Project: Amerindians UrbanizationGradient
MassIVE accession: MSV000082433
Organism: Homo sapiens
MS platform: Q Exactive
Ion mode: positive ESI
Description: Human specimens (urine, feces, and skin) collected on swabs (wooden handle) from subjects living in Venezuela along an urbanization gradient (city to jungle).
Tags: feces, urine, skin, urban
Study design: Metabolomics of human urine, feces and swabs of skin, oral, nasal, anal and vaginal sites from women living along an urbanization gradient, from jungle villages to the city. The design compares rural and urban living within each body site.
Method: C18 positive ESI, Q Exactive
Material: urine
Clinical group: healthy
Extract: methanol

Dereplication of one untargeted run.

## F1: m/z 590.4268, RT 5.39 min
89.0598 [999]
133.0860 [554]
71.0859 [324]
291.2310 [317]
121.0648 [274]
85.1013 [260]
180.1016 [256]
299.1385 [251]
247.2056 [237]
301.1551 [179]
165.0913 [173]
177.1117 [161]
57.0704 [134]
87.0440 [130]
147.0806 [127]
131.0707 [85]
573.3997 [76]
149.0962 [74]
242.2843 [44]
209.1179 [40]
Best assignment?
Composition C31H60NO9+; not identified further. Likely class: Phenol ethers. Confidence 1.00.
Fragment ions: m/z 57.0704 C4H9+ | m/z 71.0859 C5H11+ | m/z 85.1013 C6H13+ | m/z 87.0440 C4H7O2+ | m/z 121.0648 C8H9O+ | m/z 131.0707 C6H11O3+ | m/z 147.0806 C10H11O+ | m/z 149.0962 C10H13O+ | m/z 165.0913 C10H13O2+ | m/z 180.1016 C10H14NO2+ | m/z 209.1179 C12H17O3+ | m/z 242.2843 C16H36N+ | m/z 247.2056 C17H27O+ | m/z 291.2310 C19H31O2+ | m/z 573.3997 C31H57O9+ (loss of NH3)

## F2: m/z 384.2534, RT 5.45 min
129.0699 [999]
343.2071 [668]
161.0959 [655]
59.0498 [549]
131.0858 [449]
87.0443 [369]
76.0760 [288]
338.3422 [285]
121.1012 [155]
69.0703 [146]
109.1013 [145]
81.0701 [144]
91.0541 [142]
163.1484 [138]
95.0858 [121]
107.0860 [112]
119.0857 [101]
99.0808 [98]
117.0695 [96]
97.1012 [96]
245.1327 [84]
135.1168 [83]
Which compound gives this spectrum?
Composition C24H34NO3+; not identified further. Confidence 0.93.
Fragment ions: m/z 59.0498 C3H7O+ | m/z 69.0703 C5H9+ | m/z 81.0701 C6H9+ | m/z 87.0443 C4H7O2+ | m/z 91.0541 C7H7+ | m/z 95.0858 C7H11+ | m/z 97.1012 C7H13+ | m/z 99.0808 C6H11O+ | m/z 107.0860 C8H11+ | m/z 109.1013 C8H13+ | m/z 117.0695 C9H9+ | m/z 119.0857 C9H11+ | m/z 121.1012 C9H13+ | m/z 129.0699 C10H9+ | m/z 131.0858 C10H11+ | m/z 135.1168 C10H15+ | m/z 161.0959 C11H13O+ | m/z 163.1484 C12H19+

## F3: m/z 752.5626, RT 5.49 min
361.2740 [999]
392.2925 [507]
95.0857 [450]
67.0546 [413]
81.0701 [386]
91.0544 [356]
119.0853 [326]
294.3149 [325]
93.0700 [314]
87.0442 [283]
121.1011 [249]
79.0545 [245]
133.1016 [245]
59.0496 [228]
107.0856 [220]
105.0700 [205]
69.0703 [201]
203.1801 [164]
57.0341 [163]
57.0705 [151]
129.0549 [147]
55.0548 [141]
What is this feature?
C43H78NO7P, [M+H]+: PE O-38:5 or an isomer (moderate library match).
Fragment ions: m/z 91.0544 C7H7+ | m/z 93.0700 C7H9+ | m/z 95.0857 C7H11+ | m/z 105.0700 C8H9+ | m/z 107.0856 C8H11+ | m/z 119.0853 C9H11+ | m/z 121.1011 C9H13+ | m/z 129.0549 C6H9O3+ | m/z 133.1016 C10H13+ | m/z 203.1801 C15H23+ | m/z 294.3149 C20H40N+ | m/z 361.2740 C23H37O3+ | m/z 392.2925 C20H43NO4P+

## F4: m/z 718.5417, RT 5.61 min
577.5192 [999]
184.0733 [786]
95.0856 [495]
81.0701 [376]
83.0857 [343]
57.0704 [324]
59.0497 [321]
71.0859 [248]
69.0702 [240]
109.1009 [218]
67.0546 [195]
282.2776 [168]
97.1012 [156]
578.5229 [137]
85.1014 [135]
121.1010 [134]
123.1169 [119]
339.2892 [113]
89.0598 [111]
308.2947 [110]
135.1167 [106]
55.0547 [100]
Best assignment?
Composition C39H77NO8P+; not identified further. Confidence 1.00.
Fragment ions: m/z 55.0547 C4H7+ | m/z 57.0704 C4H9+ | m/z 59.0497 C3H7O+ | m/z 67.0546 C5H7+ | m/z 69.0702 C5H9+ | m/z 71.0859 C5H11+ | m/z 81.0701 C6H9+ | m/z 83.0857 C6H11+ | m/z 85.1014 C6H13+ | m/z 95.0856 C7H11+ | m/z 97.1012 C7H13+ | m/z 109.1009 C8H13+ | m/z 121.1010 C9H13+ | m/z 123.1169 C9H15+ | m/z 135.1167 C10H15+ | m/z 184.0733 C5H15NO4P+ | m/z 308.2947 C20H38NO+ | m/z 339.2892 C21H39O3+ | m/z 577.5192 C37H69O4+

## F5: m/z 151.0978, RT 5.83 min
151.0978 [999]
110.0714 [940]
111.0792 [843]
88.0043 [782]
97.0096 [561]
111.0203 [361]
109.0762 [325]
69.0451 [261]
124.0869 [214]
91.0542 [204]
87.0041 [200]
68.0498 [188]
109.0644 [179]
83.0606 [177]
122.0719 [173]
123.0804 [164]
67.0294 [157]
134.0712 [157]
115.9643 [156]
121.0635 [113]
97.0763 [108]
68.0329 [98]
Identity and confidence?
Composition C7H11N4+; not identified further. Confidence 0.96.
Fragment ions: m/z 67.0294 C3H3N2+ (loss of C4H8N2) | m/z 68.0498 C4H6N+ (loss of C3H5N3) | m/z 69.0451 C3H5N2+ (loss of C4H6N2) | m/z 83.0606 C4H7N2+ (loss of C3H4N2) | m/z 97.0763 C5H9N2+ (loss of C2H2N2) | m/z 109.0644 C5H7N3+• | m/z 109.0762 C6H9N2+ (loss of CH2N2) | m/z 110.0714 C5H8N3+ (loss of C2H3N) | m/z 121.0635 C6H7N3+• | m/z 122.0719 C6H8N3+ (loss of CH3N) | m/z 124.0869 C6H10N3+ (loss of HCN) | m/z 134.0712 C7H8N3+ (loss of NH3) | m/z 151.0978 C7H11N4+ precursor
